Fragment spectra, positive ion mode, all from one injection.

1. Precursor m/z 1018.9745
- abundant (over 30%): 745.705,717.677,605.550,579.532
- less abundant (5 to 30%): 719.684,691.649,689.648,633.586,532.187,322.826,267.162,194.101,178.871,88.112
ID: Composition C65H128NO6+; not identified further. Likely class: Glycerolipids.
Peak assignments: m/z 605.550 C39H73O4+; m/z 717.677 C47H89O4+; m/z 745.705 C49H93O4+

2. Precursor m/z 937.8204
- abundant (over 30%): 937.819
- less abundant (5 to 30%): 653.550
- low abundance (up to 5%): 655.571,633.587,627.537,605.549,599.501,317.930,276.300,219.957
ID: Ion formula probably C59H110NaO6+.
Peak assignments: m/z 599.501 C37H68NaO4+; m/z 627.537 C41H71O4+; m/z 653.550 C41H74NaO4+; m/z 937.819 C59H110NaO6+ precursor

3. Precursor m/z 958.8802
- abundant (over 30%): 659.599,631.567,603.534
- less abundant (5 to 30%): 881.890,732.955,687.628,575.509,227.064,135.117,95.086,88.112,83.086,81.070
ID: Composition C61H116NO6+; not identified further. Likely class: Glycerolipids.
Peak assignments: m/z 81.070 C6H9+; m/z 83.086 C6H11+; m/z 95.086 C7H11+; m/z 135.117 C10H15+; m/z 603.534 C39H71O4+; m/z 631.567 C41H75O4+; m/z 659.599 C43H79O4+; m/z 687.628 C45H83O4+

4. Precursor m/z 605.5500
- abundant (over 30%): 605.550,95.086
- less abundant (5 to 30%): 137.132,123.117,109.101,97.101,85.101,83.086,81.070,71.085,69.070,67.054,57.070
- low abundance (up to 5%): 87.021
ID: Likely formula C39H74O5 ([M+H-H2O]+, ion C39H73O4+). Likely class: Glycerolipids.
Peak assignments: m/z 57.070 C4H9+; m/z 67.054 C5H7+; m/z 69.070 C5H9+; m/z 71.085 C5H11+; m/z 81.070 C6H9+; m/z 83.086 C6H11+; m/z 85.101 C6H13+; m/z 95.086 C7H11+; m/z 97.101 C7H13+; m/z 109.101 C8H13+; m/z 123.117 C9H15+; m/z 137.132 C10H17+; m/z 605.550 C39H73O4+ precursor

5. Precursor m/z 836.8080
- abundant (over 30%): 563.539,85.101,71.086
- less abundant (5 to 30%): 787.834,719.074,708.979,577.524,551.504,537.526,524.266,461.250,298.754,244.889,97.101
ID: Ion formula probably C53H106NO5+.
Peak assignments: m/z 71.086 C5H11+; m/z 85.101 C6H13+; m/z 97.101 C7H13+; m/z 537.526 C35H69O3+; m/z 551.504 C35H67O4+; m/z 563.539 C37H71O3+

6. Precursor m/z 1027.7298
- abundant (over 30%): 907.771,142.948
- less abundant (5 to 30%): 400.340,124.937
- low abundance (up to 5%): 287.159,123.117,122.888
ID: No confident match or formula.

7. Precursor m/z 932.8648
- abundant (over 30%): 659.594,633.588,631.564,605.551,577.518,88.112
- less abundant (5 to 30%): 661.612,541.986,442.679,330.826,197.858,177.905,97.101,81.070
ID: Composition C59H114NO6+; not identified further. Likely class: Glycerolipids.
Peak assignments: m/z 81.070 C6H9+; m/z 97.101 C7H13+; m/z 577.518 C37H69O4+; m/z 605.551 C39H73O4+; m/z 631.564 C41H75O4+; m/z 661.612 C43H81O4+

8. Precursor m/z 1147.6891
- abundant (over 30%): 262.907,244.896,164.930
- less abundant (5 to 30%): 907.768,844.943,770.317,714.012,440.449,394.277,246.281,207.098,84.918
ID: Unassigned.

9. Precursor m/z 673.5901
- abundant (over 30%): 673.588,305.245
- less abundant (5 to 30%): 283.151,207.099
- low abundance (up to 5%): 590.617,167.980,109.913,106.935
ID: [M+Na]+ of CE 18:1, C45H78O2. Another ion of the same compound would help confirm this.
Peak assignments: m/z 305.245 C18H34NaO2+; m/z 673.588 C45H78NaO2+ precursor

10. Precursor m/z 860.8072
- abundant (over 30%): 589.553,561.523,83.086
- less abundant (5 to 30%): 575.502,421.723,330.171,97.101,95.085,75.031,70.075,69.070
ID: Likely formula C55H102O5 ([M+NH4]+, ion C55H106NO5+). Likely class: Glycerolipids.
Peak assignments: m/z 69.070 C5H9+; m/z 83.086 C6H11+; m/z 95.085 C7H11+; m/z 97.101 C7H13+; m/z 561.523 C37H69O3+; m/z 575.502 C37H67O4+; m/z 589.553 C39H73O3+

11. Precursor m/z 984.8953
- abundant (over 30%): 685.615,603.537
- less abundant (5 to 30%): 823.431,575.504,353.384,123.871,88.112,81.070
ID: Composition C63H118NO6+; not identified further. Likely class: Glycerolipids.
Peak assignments: m/z 81.070 C6H9+; m/z 575.504 C37H67O4+; m/z 603.537 C39H71O4+; m/z 685.615 C45H81O4+

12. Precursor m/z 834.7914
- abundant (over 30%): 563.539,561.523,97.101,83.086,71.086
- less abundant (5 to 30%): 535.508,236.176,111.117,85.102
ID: Level 3: C53H100O5 | [M+NH4]+ | TG O-50:2 or isomer. Only the total of carbons and double bonds is known. (ether triacylglycerol).
Peak assignments: m/z 71.086 C5H11+; m/z 83.086 C6H11+; m/z 85.102 C6H13+; m/z 97.101 C7H13+; m/z 111.117 C8H15+; m/z 535.508 C35H67O3+; m/z 561.523 C37H69O3+; m/z 563.539 C37H71O3+

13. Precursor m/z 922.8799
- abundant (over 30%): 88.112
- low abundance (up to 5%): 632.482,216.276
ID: Composition C58H116NO6+; not identified further. Likely class: Glycerolipids.

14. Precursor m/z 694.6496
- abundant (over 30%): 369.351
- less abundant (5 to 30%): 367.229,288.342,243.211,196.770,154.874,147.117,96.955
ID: Lipid: CE 20:2 (C47H80O2, [M+NH4]+).
Peak assignments: m/z 147.117 C11H15+; m/z 243.211 C18H27+; m/z 369.351 C27H45+

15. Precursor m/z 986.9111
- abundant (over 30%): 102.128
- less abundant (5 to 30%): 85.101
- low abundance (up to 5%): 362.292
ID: Composition C63H120NO6+; not identified further.
Peak assignments: m/z 85.101 C6H13+

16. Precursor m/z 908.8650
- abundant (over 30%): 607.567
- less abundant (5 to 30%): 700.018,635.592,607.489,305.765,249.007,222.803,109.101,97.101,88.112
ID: Composition C57H114NO6+; not identified further. Likely class: Glycerolipids.
Peak assignments: m/z 97.101 C7H13+; m/z 109.101 C8H13+; m/z 607.567 C39H75O4+

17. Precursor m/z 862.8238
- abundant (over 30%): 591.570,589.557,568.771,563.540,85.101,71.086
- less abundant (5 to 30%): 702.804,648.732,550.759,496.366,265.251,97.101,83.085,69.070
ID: Likely formula C55H104O5 ([M+NH4]+, ion C55H108NO5+). Likely class: Glycerolipids.
Peak assignments: m/z 69.070 C5H9+; m/z 71.086 C5H11+; m/z 83.085 C6H11+; m/z 85.101 C6H13+; m/z 97.101 C7H13+; m/z 563.540 C37H71O3+; m/z 589.557 C39H73O3+; m/z 591.570 C39H75O3+

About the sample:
Sample origin: Homo sapiens
Acquired on: Thermo Q Exactive Orbitrap
Extract: butanol-methanol 1:1
Genotype: THEM6 knockout 2 (CRISPR)
Material: prostate cancer cells
Strain: 22Rv1
This injection: chromatography: Reversed phase; Acquity CSH C18 (100 x 2.1mm, 1.7um); condition: 22rv1_T6_KO2
Data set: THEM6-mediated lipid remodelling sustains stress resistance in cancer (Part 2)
